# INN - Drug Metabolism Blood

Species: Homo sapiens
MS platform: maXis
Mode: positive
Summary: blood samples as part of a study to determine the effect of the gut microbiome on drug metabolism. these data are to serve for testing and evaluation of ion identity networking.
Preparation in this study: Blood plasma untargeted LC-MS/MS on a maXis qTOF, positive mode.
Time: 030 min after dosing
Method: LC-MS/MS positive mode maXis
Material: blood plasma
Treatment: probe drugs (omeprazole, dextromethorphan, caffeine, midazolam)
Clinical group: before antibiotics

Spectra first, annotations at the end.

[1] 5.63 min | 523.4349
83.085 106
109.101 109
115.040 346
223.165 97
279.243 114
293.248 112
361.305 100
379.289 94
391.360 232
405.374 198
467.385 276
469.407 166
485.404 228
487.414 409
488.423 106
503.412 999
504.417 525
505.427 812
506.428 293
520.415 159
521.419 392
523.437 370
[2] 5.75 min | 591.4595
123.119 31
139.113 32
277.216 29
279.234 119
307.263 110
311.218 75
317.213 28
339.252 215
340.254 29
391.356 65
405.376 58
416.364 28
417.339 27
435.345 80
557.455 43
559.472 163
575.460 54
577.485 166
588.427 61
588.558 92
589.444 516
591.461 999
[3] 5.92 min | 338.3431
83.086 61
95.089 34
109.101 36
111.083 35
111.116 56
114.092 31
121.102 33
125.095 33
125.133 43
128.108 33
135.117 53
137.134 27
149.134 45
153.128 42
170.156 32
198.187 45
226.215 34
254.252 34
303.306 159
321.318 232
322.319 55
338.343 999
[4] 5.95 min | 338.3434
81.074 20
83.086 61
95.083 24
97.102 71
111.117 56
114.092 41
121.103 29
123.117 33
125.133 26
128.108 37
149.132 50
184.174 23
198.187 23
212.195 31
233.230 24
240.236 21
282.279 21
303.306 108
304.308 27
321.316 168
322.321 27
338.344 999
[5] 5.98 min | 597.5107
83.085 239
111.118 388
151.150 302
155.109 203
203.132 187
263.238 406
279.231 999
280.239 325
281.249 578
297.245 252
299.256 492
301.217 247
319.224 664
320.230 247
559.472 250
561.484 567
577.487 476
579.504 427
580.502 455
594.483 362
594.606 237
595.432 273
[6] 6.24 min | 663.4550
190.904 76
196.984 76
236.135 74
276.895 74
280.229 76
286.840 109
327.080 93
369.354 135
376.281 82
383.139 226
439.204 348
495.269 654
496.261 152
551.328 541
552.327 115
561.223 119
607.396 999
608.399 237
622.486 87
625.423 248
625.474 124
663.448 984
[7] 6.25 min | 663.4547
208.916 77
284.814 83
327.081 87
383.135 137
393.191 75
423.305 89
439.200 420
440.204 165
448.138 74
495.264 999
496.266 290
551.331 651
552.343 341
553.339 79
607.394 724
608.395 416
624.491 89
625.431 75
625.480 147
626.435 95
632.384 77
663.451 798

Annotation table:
1 (523.4349): The ion is best explained as C32H59O5+.
Peak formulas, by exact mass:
83.085 C6H11+
109.101 C8H13+
115.040 C5H7O3+
293.248 C19H33O2+
379.289 C23H39O4+ (C9H20O lost)
391.360 C26H47O2+ (C6H12O3 lost)
405.374 C27H49O2+ (C5H10O3 lost)
469.407 C32H53O2+ (3 H2O lost)
487.414 C32H55O3+ (2 H2O lost)
505.427 C32H57O4+ (H2O lost)
523.437 precursor
2 (591.4595): Unknown.
3 (338.3431): Ion C22H44NO+, likely [M+H]+ of C22H43NO; structure open. Likely class: Fatty Acyls. Estimated probability 0.96.
Peak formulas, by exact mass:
83.086 C6H11+
109.101 C8H13+
111.116 C8H15+
114.092 C6H12NO+
121.102 C9H13+
125.095 C8H13O+
125.133 C9H17+
128.108 C7H14NO+
135.117 C10H15+
137.134 C10H17+
149.134 C11H17+ (C11H27NO lost)
153.128 C10H17O+ (C12H27N lost)
198.187 C12H24NO+ (C10H20 lost)
226.215 C14H28NO+ (C8H16 lost)
303.306 C22H39+ (H2O + NH3 lost)
321.318 C22H41O+ (NH3 lost)
338.343 precursor
4 (338.3434): Ion C22H44NO+, likely [M+H]+ of C22H43NO; structure open. Likely class: Fatty Acyls. Estimated probability 0.97.
Peak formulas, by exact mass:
83.086 C6H11+
97.102 C7H13+
111.117 C8H15+
114.092 C6H12NO+
121.103 C9H13+
123.117 C9H15+
125.133 C9H17+
128.108 C7H14NO+
149.132 C11H17+ (C11H27NO lost)
198.187 C12H24NO+ (C10H20 lost)
282.279 C18H36NO+ (C4H8 lost)
303.306 C22H39+ (H2O + NH3 lost)
321.316 C22H41O+ (NH3 lost)
338.344 precursor
5 (597.5107): Ion formula probably C36H69O6+. Estimated probability 0.61.
Peak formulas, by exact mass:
83.085 C6H11+
111.118 C8H15+
151.150 C11H19+
263.238 C18H31O+
279.231 C18H31O2+
281.249 C18H33O2+
297.245 C18H33O3+
299.256 C18H35O3+
301.217 C20H29O2+
319.224 C20H31O3+
561.484 C36H65O4+ (2 H2O lost)
579.504 C36H67O5+ (H2O lost)
6 (663.4550): Ion C42H64O4P+, likely [M+H]+ of C42H63O4P; structure open. Likely class: Organic phosphoric acids and derivatives. Estimated probability 0.92.
Structure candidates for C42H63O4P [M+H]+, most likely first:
Tris(2,4-di-tert-butylphenyl)phosphate, CC(C)(C)c1ccc(OP(=O)(Oc2ccc(C(C)(C)C)cc2C(C)(C)C)Oc2ccc(C(C)(C)C)cc2C(C)(C)C)c(C(C)(C)C)c1 0.22
none of these 0.78
Peak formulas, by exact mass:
369.354 C27H45+
383.139 C22H24O4P+
439.204 C26H32O4P+
495.269 C30H40O4P+ (C12H24 lost)
551.328 C34H48O4P+ (C8H16 lost)
607.396 C38H56O4P+ (C4H8 lost)
663.448 precursor
7 (663.4547): The ion is C42H64O4P+. Likely class: Organic phosphoric acids and derivatives.
Peak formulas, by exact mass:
439.200 C26H32O4P+
495.264 C30H40O4P+ (C12H24 lost)
551.331 C34H48O4P+ (C8H16 lost)
553.339 C34H50O4P+ (C8H14 lost)
607.394 C38H56O4P+ (C4H8 lost)
625.431 C39H62O4P+ (C3H2 lost)
663.451 precursor
